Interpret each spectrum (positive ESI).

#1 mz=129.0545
• 53.0391=31
• 55.0183=244 C3H3O+ (loss of C3H6O2)
• 55.0547=560 C4H7+ (loss of C2H2O3)
• 57.0340=475 C3H5O+ (loss of C3H4O2)
• 59.0497=36
• 61.0288=178 C2H5O2+ (loss of C4H4O)
• 65.0390=38
• 67.0545=33
• 69.0338=999 C4H5O+ (loss of C2H4O2)
• 69.0702=427
• 69.9927=27
• 71.0494=265 C4H7O+ (loss of C2H2O2)
• 73.0284=27
• 74.0237=36
• 81.0338=47 C5H5O+ (loss of CH4O2)
• 82.0651=58
• 83.0492=714 C5H7O+ (loss of CH2O2)
• 83.0858=256
• 84.0447=47
• 84.0809=141
• 85.0285=406 C4H5O2+ (loss of C2H4O)
• 87.0189=129
• 93.0703=29
• 99.0441=138 C5H7O2+ (loss of CH2O)
• 101.0599=40 C5H9O2+ (loss of CO)
• 111.0440=268 C6H7O2+ (loss of H2O)
• 111.0807=87
• 129.0547=159 C6H9O3+ (precursor)
Identity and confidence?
Level 4: C6H9O3+. Eluted at 0.1 min.

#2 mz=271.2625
• 55.0547=102 C4H7+
• 57.0703=409 C4H9+
• 59.0496=39 C3H7O+
• 69.0702=185 C5H9+
• 71.0858=270 C5H11+
• 73.0650=43 C4H9O+
• 81.0703=53 C6H9+
• 83.0858=96 C6H11+
• 85.1016=61 C6H13+
• 103.0753=230 C5H11O2+
• 109.1010=53 C8H13+
• 110.9019=42
• 111.1178=47 C8H15+
• 117.0906=78 C6H13O2+
• 121.1019=64 C9H13+
• 124.8319=48
• 163.9518=45
• 271.2630=999 C17H35O2+ (precursor)
Identity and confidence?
Likely formula C17H34O2 ([M+H]+, ion C17H35O2+). Eluted at 0.1 min.
Candidates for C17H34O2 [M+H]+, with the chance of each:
  Methyl hexadecanoate, CCCCCCCCCCCCCCCC(=O)OC, p=37%
  not listed, p=63%

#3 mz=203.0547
• 55.0548=219 C4H7+
• 60.0449=117
• 67.0546=82 C5H7+
• 69.0338=303 C4H5O+
• 69.0703=59 C5H9+
• 83.0493=547 C5H7O+
• 83.0857=200
• 84.0447=70
• 84.9599=85
• 86.0964=98
• 93.0337=57 C6H5O+
• 93.0700=62
• 97.1014=301
• 102.0913=72
• 105.0701=56
• 107.0856=203
• 111.0440=999 C6H7O2+ (loss of C2H4O4)
• 125.0963=475
• 128.9512=51
• 135.0806=195
• 138.0557=50
• 139.0393=89 C7H7O3+ (loss of CH2O2 + H2O)
• 139.9820=54
• 144.0809=61
• 153.0913=63
• 157.0767=61
• 161.0968=95
• 184.9698=60
Which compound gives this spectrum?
Composition C8H11O6+; not identified further. Eluted at 0.5 min.
Candidates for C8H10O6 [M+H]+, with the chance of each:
  diformyl hexanedioate, O=COC(=O)CCCCC(=O)OC=O, p=14%
  O=COC1COC2C(OC=O)COC12 (in silico), p=4%
  not listed, p=82%

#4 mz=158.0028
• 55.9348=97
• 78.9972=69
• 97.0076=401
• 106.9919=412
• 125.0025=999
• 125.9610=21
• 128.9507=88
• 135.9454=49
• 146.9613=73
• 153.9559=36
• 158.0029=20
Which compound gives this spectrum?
Not annotated. Eluted at 0.7 min.

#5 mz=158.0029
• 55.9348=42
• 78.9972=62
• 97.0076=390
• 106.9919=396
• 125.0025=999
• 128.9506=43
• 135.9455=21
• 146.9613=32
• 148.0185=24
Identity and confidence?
Unassigned. Eluted at 1.2 min.

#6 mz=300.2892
• 57.0704=95 C4H9+
• 58.0657=47 C3H8N+
• 69.0703=64 C5H9+
• 71.0860=100 C5H11+
• 81.0703=86 C6H9+
• 83.0856=70 C6H11+
• 85.1013=48 C6H13+
• 89.0599=281
• 95.0859=81 C7H11+
• 97.1015=58 C7H13+
• 101.0596=41 C5H9O2+
• 109.1012=62 C8H13+
• 121.1012=200 C9H13+
• 123.1172=101 C9H15+
• 129.0915=45 C7H13O2+
• 133.0861=182
• 135.1170=55 C10H15+
• 149.1329=82 C11H17+
• 177.1130=73
• 246.8151=44
• 283.1752=86
• 300.2892=999 C18H38NO2+ (precursor)
What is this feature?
Composition C18H38NO2+; not identified further. Eluted at 1.7 min.

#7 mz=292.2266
• 73.0420=24
• 81.0701=32 C6H9+
• 83.1110=26
• 94.0652=54 C6H8N+
• 121.0285=32 C7H5O2+
• 135.1166=29 C10H15+
• 150.1278=174 C10H16N+
• 169.9765=29
• 176.1433=51 C12H18N+
• 208.1350=43
• 222.1499=170 C13H20NO2+ (loss of C5H10)
• 236.1650=31 C14H22NO2+ (loss of C4H8)
• 274.2147=48
• 286.1196=27
• 292.2270=999 C18H30NO2+ (precursor)
Annotation?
Composition C18H30NO2+; not identified further. Eluted at 2.0 min.

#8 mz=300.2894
• 57.0704=154 C4H9+
• 58.0656=72 C3H8N+
• 71.0859=139 C5H11+
• 81.0701=296 C6H9+
• 85.1013=114 C6H13+
• 89.0597=591
• 95.0859=91 C7H11+
• 109.1012=149 C8H13+
• 133.0856=149
• 133.1018=128 C10H13+
• 187.1134=90
• 258.2800=420 C16H36NO+ (loss of C2H2O)
• 259.2841=79
• 260.1424=78
• 282.2787=999 C18H36NO+ (loss of H2O)
• 283.1753=255
• 300.2879=369 C18H38NO2+ (precursor)
Which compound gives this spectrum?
Composition C18H38NO2+; not identified further. Eluted at 2.1 min.
Candidates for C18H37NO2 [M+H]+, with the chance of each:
  3-dehydro-sphinganine, CCCCCCCCCCCCCCCC(=O)C(N)CO, p=17%
  N-[(2S,3R)-3-hydroxyhexadecan-2-yl]acetamide, CCCCCCCCCCCCCC(O)C(C)NC(C)=O, p=7%
  5-hydroxy,3E-sphingosine, CCCCCCCCCCCCCC(O)C=CC(N)CO, p=3%
  not listed, p=73%

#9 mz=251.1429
• 53.0391=21
• 55.0546=39
• 67.0546=31
• 79.0546=341 C6H7+
• 81.0702=210 C6H9+
• 91.0542=334 C7H7+
• 93.0698=33
• 95.0491=27
• 99.0243=31
• 105.0701=370 C8H9+
• 107.0489=223 C7H7O+
• 115.0547=31
• 117.0699=48 C9H9+
• 128.0625=108 C10H8+•
• 129.0699=276 C10H9+
• 131.0493=999 C9H7O+
• 131.0857=110 C10H11+
• 133.0651=105 C9H9O+
• 133.1011=36
• 142.0779=187 C11H10+•
• 149.0233=29
• 157.0644=35
• 157.1010=34
• 171.0808=51 C12H11O+ (loss of C6H8)
• 193.8738=26
• 222.8471=27
• 239.7810=34
• 251.1446=117 C18H19O+ (precursor)
Which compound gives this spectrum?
Composition C18H19O+; not identified further. Eluted at 2.1 min.

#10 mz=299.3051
• 57.0705=80 C4H9+
• 69.0703=67 C5H9+
• 71.0858=35
• 81.0704=28
• 85.1014=42 C6H13+
• 89.0599=82
• 95.0855=28
• 97.1012=23
• 133.1015=22
• 145.1012=26
• 253.1951=84
• 258.2790=284 C16H36NO+ (loss of C2H3N)
• 282.2788=999 C18H36NO+ (loss of NH3)
• 283.2820=42
• 299.3061=68 C18H39N2O+ (precursor)
Best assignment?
Composition C18H39N2O+; not identified further. Eluted at 2.2 min.

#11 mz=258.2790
• 57.0703=410 C4H9+
• 58.0657=160 C3H8N+
• 62.0604=23 C2H8NO+
• 69.0703=19 C5H9+
• 71.0859=246 C5H11+
• 85.1014=202 C6H13+
• 116.0529=23
• 131.9753=22
• 146.8967=24
• 153.8885=23
• 157.1604=24
• 230.2479=255 C14H32NO+ (loss of C2H4)
• 240.2322=105
• 258.2791=999 C16H36NO+ (precursor)
What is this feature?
Composition C16H36NO+; not identified further. May be an in-source fragment. Eluted at 2.2 min.

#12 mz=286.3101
• 55.0551=22 C4H7+
• 57.0704=338 C4H9+
• 69.0702=32 C5H9+
• 71.0858=247 C5H11+
• 83.0858=25 C6H11+
• 85.1015=142 C6H13+
• 105.1236=23
• 182.1951=26
• 263.3147=24
• 268.3003=31 C18H38N+ (loss of H2O)
• 275.9480=23
• 286.3100=999 C18H40NO+ (precursor)
What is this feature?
Composition C18H40NO+; not identified further. Eluted at 2.2 min.

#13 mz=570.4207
• 57.0704=372 C4H9+
• 58.9658=32
• 59.0609=32
• 60.0297=28
• 64.9783=27
• 69.0700=42 C5H9+
• 71.0859=312 C5H11+
• 73.0287=377
• 73.0650=36 C4H9O+
• 79.0803=29
• 85.1012=228 C6H13+
• 87.0443=60 C4H7O2+
• 89.0598=999 C4H9O2+
• 133.0860=676 C6H13O3+
• 177.1120=205 C8H17O4+
• 178.1630=31
• 326.1181=33
• 371.2309=66
• 377.0272=38
• 389.7873=33
• 447.3421=48
• 455.3721=44
Annotation?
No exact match. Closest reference: Polidocanol, CCCCCCCCCCCCOCCOCCOCCOCCOCCOCCOCCOCCOCCO ([M+NH4]+ 600.4681), shifted by -30.0470 (-C2H6). Likely C28H56O10, observed as [M+NH4]+. Treat the relationship as a lead only. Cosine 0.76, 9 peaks. Eluted at 2.5 min.

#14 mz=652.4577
• 81.0701=29
• 103.8492=20
• 107.0857=28
• 121.1010=26
• 123.1170=161 C9H15+
• 125.0954=25
• 131.0857=26
• 133.1012=41 C10H13+
• 147.1170=29
• 155.0851=134 C12H11+
• 159.1166=135 C12H15+
• 169.1015=24
• 173.1326=926 C13H17+
• 174.1355=34
• 183.1168=31
• 185.1326=77 C14H17+
• 197.1330=96 C15H17+
• 211.1482=303 C16H19+
• 239.1430=25
• 253.1951=999 C19H25+
• 254.1989=100
• 255.2109=208 C19H27+
• 271.2050=147 C19H27O+
• 281.1903=85 C20H25O+
• 299.2000=499 C20H27O2+
• 300.2027=41
• 301.2168=25
• 317.2111=305 C20H29O3+
Annotation?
Likely formula C40H58O6 ([M+NH4]+, ion C40H62NO6+). Eluted at 2.7 min.

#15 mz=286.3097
• 57.0704=458 C4H9+
• 69.0703=27 C5H9+
• 71.0859=393 C5H11+
• 75.8882=28
• 82.9450=169
• 85.1012=238 C6H13+
• 184.8891=48
• 286.3101=999 C18H40NO+ (precursor)
What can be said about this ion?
Composition C18H40NO+; not identified further. Eluted at 2.8 min.

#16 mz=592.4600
• 57.0703=58 C4H9+
• 69.0704=86 C5H9+
• 81.0700=108 C6H9+
• 83.0858=85 C6H11+
• 95.0852=118 C7H11+
• 97.1011=75 C7H13+
• 109.1016=82 C8H13+
• 120.9685=54
• 122.8505=57
• 123.1168=65 C9H15+
• 124.0061=458 C2H6NO3S+
• 126.9165=59
• 146.1527=58
• 163.0214=52 C9H7OS+
• 184.8886=107
• 306.2094=112 C15H32NO3S+
• 320.2233=78 C19H30NO3+
• 334.2404=999 C17H36NO3S+
• 352.2525=742 C17H38NO4S+
• 556.4388=134 C32H62NO4S+ (loss of 2 H2O)
• 574.4517=135 C32H64NO5S+ (loss of H2O)
• 578.4153=77
Annotation?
Likely formula C32H65NO6S ([M+H]+, ion C32H66NO6S+). Eluted at 2.9 min.
Candidates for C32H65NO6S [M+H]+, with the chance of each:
  CC(C)CCCCCCCCCCCC(O)C(CS(=O)(=O)O)NC(=O)C(O)CCCCCCCCCCC(C)C, p=23%
  CCCCCCCCCCCCCCC(O)C(CS(=O)(=O)O)NC(=O)C(O)CCCCCCCCCCCCC, p=3%
  not listed, p=74%

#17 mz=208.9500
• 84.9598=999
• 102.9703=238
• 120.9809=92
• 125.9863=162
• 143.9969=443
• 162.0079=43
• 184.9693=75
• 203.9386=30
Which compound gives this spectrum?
No annotation. Eluted at 6.7 min.

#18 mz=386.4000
• 99.1026=48
• 107.1344=46
• 246.2421=100 C14H32NO2+
• 368.3903=85 C24H50NO+ (loss of H2O)
• 386.3995=999 C24H52NO2+ (precursor)
What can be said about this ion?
Composition C24H52NO2+; not identified further. Eluted at 9.0 min.
Candidates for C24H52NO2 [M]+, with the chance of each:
  didecyl-(2,3-dihydroxypropyl)-methylazanium, CCCCCCCCCC[N+](C)(CCCCCCCCCC)CC(O)CO, p=10%
  not listed, p=90%

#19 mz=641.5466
• 60.0448=90 C2H6NO+
• 70.0654=385 C4H8N+
• 97.0764=25
• 97.1009=23
• 115.0866=999 C5H11N2O+
• 116.0708=140 C5H10NO2+
• 116.0900=26
• 159.0764=26
• 250.2533=50 C17H32N+
• 254.2473=27
• 268.2635=80 C17H34NO+
• 347.3059=55 C22H39N2O+
• 365.3167=173 C22H41N2O2+
• 366.2983=69
• 383.3274=103 C22H43N2O3+
• 624.5953=72
• 641.5471=96 C37H73N2O6+ (precursor)
Annotation?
Likely formula C37H72N2O6 ([M+H]+, ion C37H73N2O6+). Eluted at 9.2 min.
Candidates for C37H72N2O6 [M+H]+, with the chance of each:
  CC(C)CCCCCCCCCCCC(CC(=O)NC(CCCN)C(=O)O)OC(=O)CC(O)CCCCCCCCCC(C)C (in silico), p=12%
  CC(C)CCCCCCCCCCCC(O)CC(=O)NC(CCCN)C(=O)OC(CCCCCCCCCC(C)C)CC(=O)O (in silico), p=4%
  not listed, p=84%

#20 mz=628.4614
• 57.0705=244 C4H9+
• 64.0605=47
• 71.0861=208 C5H11+
• 72.0509=51
• 73.0287=999 C3H5O2+
• 84.9356=55
• 85.1014=125 C6H13+
• 89.0598=660 C4H9O2+
• 100.0194=53
• 133.0858=280 C6H13O3+
• 177.1120=61 C8H17O4+
• 205.1076=92 C9H17O5+
• 358.1448=68
What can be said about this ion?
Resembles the [M+NH4]+ spectrum of Polidocanol (CCCCCCCCCCCCOCCOCCOCCOCCOCCOCCOCCOCCOCCO, m/z 600.4681); the precursor differs by +CO. Likely C31H62O11, observed as [M+NH4]+. Treat the relationship as a lead only. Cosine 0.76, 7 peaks. Eluted at 9.3 min.

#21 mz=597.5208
• 57.0703=53 C4H9+
• 69.0704=23
• 70.0655=532 C4H8N+
• 71.0859=49 C5H11+
• 73.0285=37
• 83.0856=33
• 89.0600=40
• 95.0683=31
• 115.0867=999 C5H11N2O+
• 116.0707=110 C5H10NO2+
• 123.8423=25
• 151.1867=26
• 209.1897=45 C14H25O+
• 277.7788=29
• 305.2589=59 C19H33N2O+
• 323.2687=244 C19H35N2O2+
• 341.2809=154 C19H37N2O3+
• 379.8846=31
• 418.1599=29
• 491.8662=28
• 597.5220=137 C35H69N2O5+ (precursor)
What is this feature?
Likely formula C35H68N2O5 ([M+H]+, ion C35H69N2O5+). Eluted at 9.5 min.
Candidates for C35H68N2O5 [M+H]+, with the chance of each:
  CCCCCCCCCCCCCCCC(=O)OC(CCCCCCCCCCC)CC(=O)NC(CCCN)C(=O)O (in silico), p=17%
  CCCCCCCCCCCCCCCC(=O)OC(CCCCCC)CCCCCCC(=O)NC(CCCN)C(=O)O, p=13%
  not listed, p=70%

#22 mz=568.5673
• 57.0703=71
• 60.0450=284
• 67.0549=68
• 69.0701=65
• 70.0655=62
• 71.0858=72
• 73.0287=99
• 81.0701=87
• 83.0857=54
• 89.0599=239
• 95.0856=263 C7H11+
• 109.1011=86 C8H13+
• 133.0867=71
• 165.0263=65
• 266.2850=281 C18H36N+
• 271.8480=71
• 283.2863=63
• 284.2945=999 C18H38NO+
• 302.3028=85
• 305.8608=75
• 312.3267=95
• 499.5287=69
• 532.5492=77
• 550.5543=840 C36H72NO2+ (loss of H2O)
• 551.5594=81
Best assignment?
[M+H]+ of C36H73NO3. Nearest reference: Cer 36:0;O2; the fit is partial. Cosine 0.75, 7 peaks. Eluted at 9.5 min.

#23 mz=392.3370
• 57.0704=226 C4H9+
• 71.0858=195 C5H11+
• 73.0287=999 C3H5O2+
• 85.1012=133 C6H13+
• 89.0597=341
• 133.0861=80
• 149.0235=266
• 150.0265=26
• 151.0967=353 C6H15O4+
• 161.0814=28
• 179.0914=102 C7H15O5+
• 347.3158=23
Best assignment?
Likely formula C21H42O5 ([M+NH4]+, ion C21H46NO5+). Eluted at 9.6 min.
Candidates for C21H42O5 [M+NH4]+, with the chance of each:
  CCCCCCCCCCCCCCOCCOCCOCCOC=O (in silico), p=19%
  not listed, p=81%

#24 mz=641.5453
• 57.0704=21
• 60.0450=24
• 70.0655=311 C4H8N+
• 71.8927=21
• 78.0882=22
• 109.1015=23
• 115.0867=999 C5H11N2O+
• 116.0707=164 C5H10NO2+
• 133.0973=24
• 208.2437=24
• 268.2644=26
• 347.3065=38
• 365.3149=174 C22H41N2O2+
• 366.3000=51 C22H40NO3+
• 383.3275=53 C22H43N2O3+
• 386.8329=26
• 407.6841=32
• 519.1293=24
• 555.7385=27
• 599.0259=26
• 641.5449=104 C37H73N2O6+ (precursor)
Annotation?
Likely formula C37H72N2O6 ([M+H]+, ion C37H73N2O6+). Class: Carboxylic acids and derivatives. Eluted at 9.8 min.
Candidates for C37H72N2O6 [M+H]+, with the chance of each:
  CC(C)CCCCCCCCCCCC(CC(=O)NC(CCCN)C(=O)O)OC(=O)CC(O)CCCCCCCCCC(C)C (in silico), p=12%
  CC(C)CCCCCCCCCCCC(O)CC(=O)NC(CCCN)C(=O)OC(CCCCCCCCCC(C)C)CC(=O)O (in silico), p=4%
  not listed, p=84%

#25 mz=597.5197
• 70.0654=395 C4H8N+
• 115.0868=999 C5H11N2O+
• 116.0707=99 C5H10NO2+
• 209.1906=43 C14H25O+
• 305.2583=44 C19H33N2O+
• 323.2685=254 C19H35N2O2+
• 324.2523=30
• 341.2789=183 C19H37N2O3+
• 561.6211=21
• 597.5209=105 C35H69N2O5+ (precursor)
Annotation?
Likely formula C35H68N2O5 ([M+H]+, ion C35H69N2O5+). Class: Carboxylic acids and derivatives. Eluted at 10.0 min.
Candidates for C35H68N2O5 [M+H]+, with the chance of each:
  CCCCCCCCCCCCCCCC(=O)OC(CCCCCCCCCCC)CC(=O)NC(CCCN)C(=O)O (in silico), p=17%
  CCCCCCCCCCCCCCCC(=O)OC(CCCCCC)CCCCCCC(=O)NC(CCCN)C(=O)O, p=13%
  not listed, p=70%

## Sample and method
Acquired on: Q Exactive
Run details: method: C18 reversed-phase UHPLC, Q Exactive, positive mode; run type: blank
Dataset: EMP 500 Metabolomics
MassIVE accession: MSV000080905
